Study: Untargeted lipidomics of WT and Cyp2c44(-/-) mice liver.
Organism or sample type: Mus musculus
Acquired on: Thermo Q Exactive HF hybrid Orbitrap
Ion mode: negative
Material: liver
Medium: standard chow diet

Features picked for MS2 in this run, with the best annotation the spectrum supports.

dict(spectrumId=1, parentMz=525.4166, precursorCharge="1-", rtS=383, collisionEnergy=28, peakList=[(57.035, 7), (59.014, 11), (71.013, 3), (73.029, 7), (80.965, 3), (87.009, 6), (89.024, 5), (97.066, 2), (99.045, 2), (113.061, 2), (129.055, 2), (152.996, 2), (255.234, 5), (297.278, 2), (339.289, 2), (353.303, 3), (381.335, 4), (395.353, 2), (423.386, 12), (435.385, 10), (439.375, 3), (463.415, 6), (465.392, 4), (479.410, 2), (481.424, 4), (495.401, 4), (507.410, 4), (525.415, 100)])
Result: Ion formula C31H57O6-; adduct and structure open. (p = 0.98).
Peaks: m/z 57.035 C3H5O-; m/z 59.014 C2H3O2-; m/z 73.029 C3H5O2-; m/z 87.009 C3H3O3-; m/z 89.024 C3H5O3-; m/z 97.066 C6H9O-; m/z 99.045 C5H7O2-; m/z 113.061 C6H9O2-; m/z 129.055 C6H9O3-; m/z 255.234 C16H31O2-; m/z 395.353 C25H47O3- loss of C6H10O3; m/z 423.386 C27H51O3- loss of C4H6O3; m/z 435.385 C28H51O3- loss of C3H6O3; m/z 463.415 C30H55O3- loss of CH2O3; m/z 479.410 C30H55O4- loss of CH2O2; m/z 525.415 C31H57O6- (precursor)

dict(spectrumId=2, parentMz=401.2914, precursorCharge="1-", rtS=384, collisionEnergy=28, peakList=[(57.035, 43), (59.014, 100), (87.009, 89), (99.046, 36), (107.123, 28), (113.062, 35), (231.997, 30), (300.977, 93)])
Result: Ion formula C22H41O6-; adduct and structure open. (p = 0.95).
Peaks: m/z 57.035 C3H5O-; m/z 59.014 C2H3O2-; m/z 87.009 C3H3O3-; m/z 99.046 C5H7O2-; m/z 113.062 C6H9O2-

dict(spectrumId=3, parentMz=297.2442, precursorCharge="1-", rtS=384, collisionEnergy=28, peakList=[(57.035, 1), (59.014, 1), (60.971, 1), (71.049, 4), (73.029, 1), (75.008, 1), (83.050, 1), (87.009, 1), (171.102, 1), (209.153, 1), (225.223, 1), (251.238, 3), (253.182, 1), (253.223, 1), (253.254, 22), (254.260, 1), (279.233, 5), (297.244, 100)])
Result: Ion formula C18H33O3-; adduct and structure open. Likely class: Fatty Acyls. (p = 1.00).
Peaks: m/z 59.014 C2H3O2-; m/z 71.049 C4H7O-; m/z 83.050 C5H7O-; m/z 87.009 C3H3O3-; m/z 251.238 C17H31O- loss of CH2O2; m/z 253.254 C17H33O- loss of CO2; m/z 279.233 C18H31O2- loss of H2O; m/z 297.244 C18H33O3- (precursor)

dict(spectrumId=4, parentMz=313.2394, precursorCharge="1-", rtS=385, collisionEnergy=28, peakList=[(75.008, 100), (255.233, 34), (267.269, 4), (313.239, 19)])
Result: Ion formula C18H33O4-; adduct and structure open. (p = 0.93).
Peaks: m/z 75.008 C2H3O3-; m/z 255.233 C16H31O2- loss of C2H2O2; m/z 313.239 C18H33O4- (precursor)

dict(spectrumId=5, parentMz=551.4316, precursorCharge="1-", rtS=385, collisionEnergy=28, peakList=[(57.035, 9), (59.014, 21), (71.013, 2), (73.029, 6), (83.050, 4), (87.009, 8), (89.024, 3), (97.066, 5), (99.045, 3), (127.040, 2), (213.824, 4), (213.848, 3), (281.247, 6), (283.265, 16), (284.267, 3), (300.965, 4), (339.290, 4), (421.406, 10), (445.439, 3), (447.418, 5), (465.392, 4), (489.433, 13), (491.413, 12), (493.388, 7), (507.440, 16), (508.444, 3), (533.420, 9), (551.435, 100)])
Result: Ion formula C33H59O6-; adduct and structure open. (p = 0.97).
Peaks: m/z 57.035 C3H5O-; m/z 59.014 C2H3O2-; m/z 71.013 C3H3O2-; m/z 73.029 C3H5O2-; m/z 83.050 C5H7O-; m/z 87.009 C3H3O3-; m/z 89.024 C3H5O3-; m/z 97.066 C6H9O-; m/z 99.045 C5H7O2-; m/z 127.040 C6H7O3-; m/z 283.265 C18H35O2-; m/z 339.290 C21H39O3-; m/z 421.406 C28H53O2- loss of C5H6O4; m/z 489.433 C32H57O3- loss of CH2O3; m/z 491.413 C31H55O4- loss of C2H4O2; m/z 533.420 C33H57O5- loss of H2O; m/z 551.435 C33H59O6- (precursor)

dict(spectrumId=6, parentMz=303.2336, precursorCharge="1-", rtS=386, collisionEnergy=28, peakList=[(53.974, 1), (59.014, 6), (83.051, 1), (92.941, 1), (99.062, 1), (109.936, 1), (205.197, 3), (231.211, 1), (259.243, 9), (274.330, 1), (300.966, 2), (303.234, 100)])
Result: Likely formula C20H32O2 ([M-H]-, ion C20H31O2-). Likely class: Fatty Acyls. (p = 0.94).
Peaks: m/z 59.014 C2H3O2-; m/z 83.051 C5H7O-; m/z 205.197 C15H25- loss of C5H6O2; m/z 231.211 C17H27- loss of C3H4O2; m/z 259.243 C19H31- loss of CO2; m/z 303.234 C20H31O2- (precursor)

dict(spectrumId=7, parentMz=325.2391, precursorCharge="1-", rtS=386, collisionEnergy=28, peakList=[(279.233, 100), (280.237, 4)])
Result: Ion formula C19H33O4-; adduct and structure open. (p = 0.98).
Peaks: m/z 279.233 C18H31O2- loss of CH2O2

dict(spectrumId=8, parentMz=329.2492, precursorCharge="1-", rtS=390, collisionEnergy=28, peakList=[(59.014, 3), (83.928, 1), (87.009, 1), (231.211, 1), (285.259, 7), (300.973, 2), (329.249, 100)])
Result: Likely formula C22H34O2 ([M-H]-, ion C22H33O2-). Likely class: Fatty Acyls. (p = 0.95).
Peaks: m/z 59.014 C2H3O2-; m/z 285.259 C21H33- loss of CO2; m/z 329.249 C22H33O2- (precursor)

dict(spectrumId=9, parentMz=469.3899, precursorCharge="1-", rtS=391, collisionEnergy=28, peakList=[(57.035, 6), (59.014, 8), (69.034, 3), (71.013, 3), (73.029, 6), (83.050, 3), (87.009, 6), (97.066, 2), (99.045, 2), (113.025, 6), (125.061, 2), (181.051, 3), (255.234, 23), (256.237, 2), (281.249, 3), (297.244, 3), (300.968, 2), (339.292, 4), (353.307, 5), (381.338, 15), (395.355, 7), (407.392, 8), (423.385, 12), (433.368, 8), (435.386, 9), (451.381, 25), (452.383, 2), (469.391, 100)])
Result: Ion formula C28H53O5-; adduct and structure open. (p = 0.99).
Peaks: m/z 57.035 C3H5O-; m/z 59.014 C2H3O2-; m/z 71.013 C3H3O2-; m/z 73.029 C3H5O2-; m/z 83.050 C5H7O-; m/z 87.009 C3H3O3-; m/z 97.066 C6H9O-; m/z 99.045 C5H7O2-; m/z 113.025 C5H5O3-; m/z 125.061 C7H9O2-; m/z 255.234 C16H31O2-; m/z 281.249 C18H33O2- loss of C10H20O3; m/z 297.244 C18H33O3- loss of C10H20O2; m/z 339.292 C21H39O3- loss of C7H14O2; m/z 353.307 C22H41O3- loss of C6H12O2; m/z 381.338 C24H45O3- loss of C4H8O2; m/z 395.355 C25H47O3- loss of C3H6O2; m/z 423.385 C27H51O3- loss of CH2O2; m/z 433.368 C28H49O3- loss of 2 H2O; m/z 451.381 C28H51O4- loss of H2O; m/z 469.391 C28H53O5- (precursor)

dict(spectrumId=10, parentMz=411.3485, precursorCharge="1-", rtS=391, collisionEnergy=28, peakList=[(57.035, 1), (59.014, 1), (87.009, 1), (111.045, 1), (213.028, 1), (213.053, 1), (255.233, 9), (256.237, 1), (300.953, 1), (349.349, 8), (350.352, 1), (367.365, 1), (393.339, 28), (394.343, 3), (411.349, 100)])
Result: Ion formula C25H47O4-; adduct and structure open. (p = 1.00).
Peaks: m/z 59.014 C2H3O2-; m/z 255.233 C16H31O2- loss of C9H16O2; m/z 349.349 C24H45O- loss of CH2O3; m/z 393.339 C25H45O3- loss of H2O; m/z 411.349 C25H47O4- (precursor)

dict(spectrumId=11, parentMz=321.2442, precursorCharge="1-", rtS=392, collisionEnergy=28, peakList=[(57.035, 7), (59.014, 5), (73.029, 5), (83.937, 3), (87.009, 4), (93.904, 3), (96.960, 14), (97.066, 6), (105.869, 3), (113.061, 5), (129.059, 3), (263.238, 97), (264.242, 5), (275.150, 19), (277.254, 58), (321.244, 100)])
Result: Ion formula C20H33O3-; adduct and structure open. (p = 0.96).
Peaks: m/z 57.035 C3H5O-; m/z 59.014 C2H3O2-; m/z 73.029 C3H5O2-; m/z 87.009 C3H3O3-; m/z 97.066 C6H9O-; m/z 113.061 C6H9O2-; m/z 263.238 C18H31O- loss of C2H2O2; m/z 277.254 C19H33O- loss of CO2; m/z 321.244 C20H33O3- (precursor)

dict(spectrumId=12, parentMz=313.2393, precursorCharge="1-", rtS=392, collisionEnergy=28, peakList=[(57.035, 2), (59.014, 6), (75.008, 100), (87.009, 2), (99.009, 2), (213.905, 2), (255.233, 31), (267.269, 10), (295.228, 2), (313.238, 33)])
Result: Ion formula C18H33O4-; adduct and structure open. (p = 0.93).
Peaks: m/z 59.014 C2H3O2-; m/z 75.008 C2H3O3-; m/z 255.233 C16H31O2- loss of C2H2O2; m/z 313.238 C18H33O4- (precursor)

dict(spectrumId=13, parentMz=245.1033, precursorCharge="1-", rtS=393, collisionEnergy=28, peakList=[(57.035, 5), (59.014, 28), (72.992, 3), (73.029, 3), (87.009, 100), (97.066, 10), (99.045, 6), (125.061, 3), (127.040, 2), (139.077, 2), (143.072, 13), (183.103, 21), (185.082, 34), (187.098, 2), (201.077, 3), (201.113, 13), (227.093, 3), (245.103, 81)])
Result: Ion formula C11H17O6-; adduct and structure open. (p = 1.00).
Peaks: m/z 57.035 C3H5O- loss of C8H12O5; m/z 59.014 C2H3O2- loss of C9H14O4; m/z 87.009 C3H3O3- loss of C8H14O3; m/z 97.066 C6H9O- loss of C5H8O5; m/z 99.045 C5H7O2- loss of C6H10O4; m/z 143.072 C7H11O3- loss of C4H6O3; m/z 183.103 C10H15O3- loss of CH2O3; m/z 185.082 C9H13O4- loss of C2H4O2; m/z 201.113 C10H17O4- loss of CO2; m/z 245.103 C11H17O6- (precursor)

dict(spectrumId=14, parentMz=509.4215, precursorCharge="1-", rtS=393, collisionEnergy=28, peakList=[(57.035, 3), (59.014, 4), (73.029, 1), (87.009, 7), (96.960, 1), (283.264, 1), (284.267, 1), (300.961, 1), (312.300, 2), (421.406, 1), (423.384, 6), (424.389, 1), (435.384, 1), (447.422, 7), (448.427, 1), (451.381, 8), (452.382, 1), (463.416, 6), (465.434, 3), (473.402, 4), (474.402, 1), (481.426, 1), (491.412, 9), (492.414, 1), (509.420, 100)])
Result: Ion formula C31H57O5-; adduct and structure open. (p = 0.99).
Peaks: m/z 57.035 C3H5O-; m/z 59.014 C2H3O2-; m/z 73.029 C3H5O2-; m/z 87.009 C3H3O3-; m/z 283.264 C18H35O2-; m/z 421.406 C28H53O2- loss of C3H4O3; m/z 423.384 C27H51O3- loss of C4H6O2; m/z 435.384 C28H51O3- loss of C3H6O2; m/z 447.422 C30H55O2- loss of CH2O3; m/z 451.381 C28H51O4- loss of C3H6O; m/z 463.416 C30H55O3- loss of CH2O2; m/z 465.434 C30H57O3- loss of CO2; m/z 473.402 C31H53O3- loss of 2 H2O; m/z 481.426 C30H57O4- loss of CO; m/z 491.412 C31H55O4- loss of H2O; m/z 509.420 C31H57O5- (precursor)

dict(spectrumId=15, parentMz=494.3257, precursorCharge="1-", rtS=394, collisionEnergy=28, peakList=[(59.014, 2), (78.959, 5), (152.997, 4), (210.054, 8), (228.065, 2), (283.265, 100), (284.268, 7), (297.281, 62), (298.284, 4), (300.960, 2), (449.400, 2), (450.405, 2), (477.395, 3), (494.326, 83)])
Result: lysophosphatidylethanolamine; LPE 19:0; C24H50NO7P; [M-H]-.
Peaks: m/z 78.959 O3P-; m/z 210.054 C6H13NO5P-; m/z 283.265 C18H35O2-; m/z 297.281 C19H37O2- loss of C5H12NO5P; m/z 494.326 C24H49NO7P- (precursor)

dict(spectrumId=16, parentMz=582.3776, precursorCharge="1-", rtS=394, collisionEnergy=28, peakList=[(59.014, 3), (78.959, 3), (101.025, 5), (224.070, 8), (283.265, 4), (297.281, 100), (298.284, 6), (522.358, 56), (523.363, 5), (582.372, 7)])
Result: [M+HCOO]- of LPC 19:0, C27H56NO7P (rule-based lipid annotation).
Peaks: m/z 101.025 C4H5O3-; m/z 224.070 C7H15NO5P-; m/z 297.281 C19H37O2-; m/z 522.358 C26H53NO7P- loss of C2H4O2; m/z 582.372 C28H57NO9P- (precursor)

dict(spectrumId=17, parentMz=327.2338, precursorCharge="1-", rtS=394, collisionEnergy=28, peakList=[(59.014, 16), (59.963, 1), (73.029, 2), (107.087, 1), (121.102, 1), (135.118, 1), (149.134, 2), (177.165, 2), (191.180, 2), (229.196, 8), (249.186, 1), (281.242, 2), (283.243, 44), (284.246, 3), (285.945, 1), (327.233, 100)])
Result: Lipid FA 22:6 (C22H32O2, [M-H]-); chains and positions are not fixed. (p = 0.93).
Peaks: m/z 59.014 C2H3O2-; m/z 177.165 C13H21- loss of C9H10O2; m/z 191.180 C14H23- loss of C8H8O2; m/z 229.196 C17H25- loss of C5H6O2; m/z 283.243 C21H31- loss of CO2; m/z 327.233 C22H31O2- (precursor)

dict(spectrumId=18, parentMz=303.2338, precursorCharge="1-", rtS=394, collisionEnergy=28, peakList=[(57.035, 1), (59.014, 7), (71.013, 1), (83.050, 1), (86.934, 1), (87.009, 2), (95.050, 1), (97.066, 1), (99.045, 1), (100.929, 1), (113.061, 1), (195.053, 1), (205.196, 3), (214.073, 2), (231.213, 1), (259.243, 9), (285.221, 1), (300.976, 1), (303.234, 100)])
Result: Likely formula C20H32O2 ([M-H]-, ion C20H31O2-). Likely class: Fatty Acyls. (p = 0.93).
Peaks: m/z 57.035 C3H5O-; m/z 59.014 C2H3O2-; m/z 71.013 C3H3O2-; m/z 83.050 C5H7O-; m/z 95.050 C6H7O-; m/z 97.066 C6H9O-; m/z 99.045 C5H7O2-; m/z 113.061 C6H9O2- loss of C14H22; m/z 205.196 C15H25- loss of C5H6O2; m/z 231.213 C17H27- loss of C3H4O2; m/z 259.243 C19H31- loss of CO2; m/z 303.234 C20H31O2- (precursor)

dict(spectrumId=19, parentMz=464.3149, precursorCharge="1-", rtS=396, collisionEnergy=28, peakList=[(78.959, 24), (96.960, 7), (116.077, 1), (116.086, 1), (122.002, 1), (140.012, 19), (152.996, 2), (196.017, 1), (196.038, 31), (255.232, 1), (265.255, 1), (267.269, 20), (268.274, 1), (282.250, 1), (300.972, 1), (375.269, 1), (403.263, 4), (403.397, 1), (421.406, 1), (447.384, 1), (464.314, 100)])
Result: Ion formula C23H47NO6P-; adduct and structure open. Likely class: Glycerophospholipids. (p = 1.00).
Peaks: m/z 78.959 O3P-; m/z 140.012 C2H7NO4P-; m/z 152.996 C3H6O5P-; m/z 196.038 C5H11NO5P-; m/z 267.269 C18H35O- loss of C5H12NO5P; m/z 403.263 C21H40O5P- loss of C2H7NO; m/z 464.314 C23H47NO6P- (precursor)

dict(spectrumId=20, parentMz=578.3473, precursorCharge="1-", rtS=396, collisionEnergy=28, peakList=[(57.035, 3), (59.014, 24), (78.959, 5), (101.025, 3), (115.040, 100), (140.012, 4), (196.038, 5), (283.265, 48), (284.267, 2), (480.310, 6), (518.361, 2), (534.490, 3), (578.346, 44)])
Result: Ion formula C28H53NO9P-; adduct and structure open. (p = 1.00).
Peaks: m/z 59.014 C2H3O2-; m/z 78.959 O3P-; m/z 115.040 C5H7O3-; m/z 140.012 C2H7NO4P-; m/z 196.038 C5H11NO5P-; m/z 283.265 C18H35O2-; m/z 480.310 C23H47NO7P- loss of C5H6O2; m/z 578.346 C28H53NO9P- (precursor)

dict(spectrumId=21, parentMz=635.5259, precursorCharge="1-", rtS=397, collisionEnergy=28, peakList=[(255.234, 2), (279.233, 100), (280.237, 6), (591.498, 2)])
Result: Formula only (level 4): ion C39H71O6-; adduct uncertain.
Peaks: m/z 279.233 C18H31O2-

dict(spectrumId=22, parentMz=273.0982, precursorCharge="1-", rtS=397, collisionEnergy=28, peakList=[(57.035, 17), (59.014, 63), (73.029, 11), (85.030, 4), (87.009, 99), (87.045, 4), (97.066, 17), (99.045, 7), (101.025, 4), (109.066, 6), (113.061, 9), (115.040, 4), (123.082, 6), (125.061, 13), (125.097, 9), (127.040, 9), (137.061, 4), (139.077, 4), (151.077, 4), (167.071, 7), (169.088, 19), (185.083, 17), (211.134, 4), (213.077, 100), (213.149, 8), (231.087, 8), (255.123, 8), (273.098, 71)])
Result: Ion formula C12H17O7-; adduct and structure open. (p = 0.99).
Peaks: m/z 57.035 C3H5O-; m/z 59.014 C2H3O2-; m/z 73.029 C3H5O2-; m/z 85.030 C4H5O2- loss of C8H12O5; m/z 87.009 C3H3O3- loss of C9H14O4; m/z 97.066 C6H9O- loss of C6H8O6; m/z 99.045 C5H7O2- loss of C7H10O5; m/z 109.066 C7H9O- loss of C5H8O6; m/z 113.061 C6H9O2- loss of C6H8O5; m/z 123.082 C8H11O- loss of C4H6O6; m/z 125.061 C7H9O2- loss of C5H8O5; m/z 125.097 C8H13O- loss of C4H4O6; m/z 127.040 C6H7O3- loss of C6H10O4; m/z 151.077 C9H11O2- loss of C3H6O5; m/z 167.071 C9H11O3- loss of C3H6O4; m/z 169.088 C9H13O3- loss of C3H4O4; m/z 185.083 C9H13O4- loss of C3H4O3; m/z 213.077 C10H13O5- loss of C2H4O2; m/z 231.087 C10H15O6- loss of C2H2O; m/z 273.098 C12H17O7- (precursor)
